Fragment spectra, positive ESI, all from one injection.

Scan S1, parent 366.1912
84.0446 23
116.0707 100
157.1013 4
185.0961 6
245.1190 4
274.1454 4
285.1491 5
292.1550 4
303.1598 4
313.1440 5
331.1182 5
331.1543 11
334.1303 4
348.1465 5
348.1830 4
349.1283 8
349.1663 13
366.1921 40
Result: Composition C19H28NO6+; not identified further. Estimated probability 0.99. Observed at 326 s.
Peak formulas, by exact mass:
- 366.1921: precursor
- 331.1543: C19H23O5+
- 313.1440: C19H21O4+
- 292.1550: C16H22NO4+
- 285.1491: C18H21O3+
- 185.0961: C13H13O+
- 116.0707: C5H10NO2+
- 84.0446: C4H6NO+

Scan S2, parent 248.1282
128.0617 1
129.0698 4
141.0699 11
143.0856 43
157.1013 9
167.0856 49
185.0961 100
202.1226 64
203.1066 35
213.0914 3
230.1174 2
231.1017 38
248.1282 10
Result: Ion C14H18NO3+, likely [M+H]+ of C14H17NO3; structure open. Estimated probability 0.88. Observed at 327 s.
Peak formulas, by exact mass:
- 248.1282: precursor
- 231.1017: C14H15O3+
- 203.1066: C13H15O2+
- 202.1226: C13H16NO+
- 185.0961: C13H13O+
- 167.0856: C13H11+
- 157.1013: C12H13+
- 143.0856: C11H11+
- 141.0699: C11H9+

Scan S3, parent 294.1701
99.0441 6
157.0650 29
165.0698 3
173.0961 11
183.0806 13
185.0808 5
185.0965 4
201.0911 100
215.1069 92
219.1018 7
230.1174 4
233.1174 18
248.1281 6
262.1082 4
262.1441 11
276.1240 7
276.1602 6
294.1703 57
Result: Composition C16H24NO4+; not identified further. Estimated probability 0.99. Observed at 327 s.
Peak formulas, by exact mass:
- 294.1703: precursor
- 276.1602: C16H22NO3+
- 262.1441: C15H20NO3+
- 248.1281: C14H18NO3+
- 233.1174: C14H17O3+
- 230.1174: C14H16NO2+
- 219.1018: C13H15O3+
- 215.1069: C14H15O2+
- 201.0911: C13H13O2+
- 185.0808: C9H13O4+
- 183.0806: C13H11O+
- 173.0961: C12H13O+
- 157.0650: C11H9O+
- 99.0441: C5H7O2+

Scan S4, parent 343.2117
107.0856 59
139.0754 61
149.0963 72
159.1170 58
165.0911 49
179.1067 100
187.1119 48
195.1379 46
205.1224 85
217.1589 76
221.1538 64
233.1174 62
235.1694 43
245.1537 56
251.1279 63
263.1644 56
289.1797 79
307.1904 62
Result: Composition C18H31O6+; not identified further. Estimated probability 1.00. Observed at 329 s.
Peak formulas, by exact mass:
- 307.1904: C18H27O4+
- 289.1797: C18H25O3+
- 263.1644: C16H23O3+
- 245.1537: C16H21O2+
- 235.1694: C15H23O2+
- 221.1538: C14H21O2+
- 217.1589: C15H21O+
- 195.1379: C12H19O2+
- 187.1119: C13H15O+
- 179.1067: C11H15O2+
- 165.0911: C10H13O2+
- 159.1170: C12H15+
- 149.0963: C10H13O+
- 139.0754: C8H11O2+
- 107.0856: C8H11+

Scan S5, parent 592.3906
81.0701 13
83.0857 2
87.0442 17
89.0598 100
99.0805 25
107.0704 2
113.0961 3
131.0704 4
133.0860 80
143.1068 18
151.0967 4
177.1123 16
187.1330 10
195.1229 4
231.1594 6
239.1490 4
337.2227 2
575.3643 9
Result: Ion C26H58NO13+, likely [M+NH4]+ of C26H54O13; structure open. Likely class: Organooxygen compounds. Estimated probability 0.99. Observed at 329 s.
Peak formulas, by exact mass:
- 575.3643: C26H55O13+
- 231.1594: C12H23O4+
- 195.1229: C8H19O5+
- 187.1330: C10H19O3+
- 177.1123: C8H17O4+
- 143.1068: C8H15O2+
- 133.0860: C6H13O3+
- 131.0704: C6H11O3+
- 99.0805: C6H11O+
- 89.0598: C4H9O2+
- 87.0442: C4H7O2+
- 81.0701: C6H9+

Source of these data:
Source given for the study: environmental samples
Acquired on: Q Exactive
Study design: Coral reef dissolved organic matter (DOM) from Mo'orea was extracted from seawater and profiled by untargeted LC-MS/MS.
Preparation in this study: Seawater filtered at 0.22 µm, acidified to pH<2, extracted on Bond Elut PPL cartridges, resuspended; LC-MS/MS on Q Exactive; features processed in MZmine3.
Material: seawater DOM (PPL extract)
Setting: coral reef, Mo'orea
Method: Q Exactive LC-MS/MS, PPL extract
Dataset: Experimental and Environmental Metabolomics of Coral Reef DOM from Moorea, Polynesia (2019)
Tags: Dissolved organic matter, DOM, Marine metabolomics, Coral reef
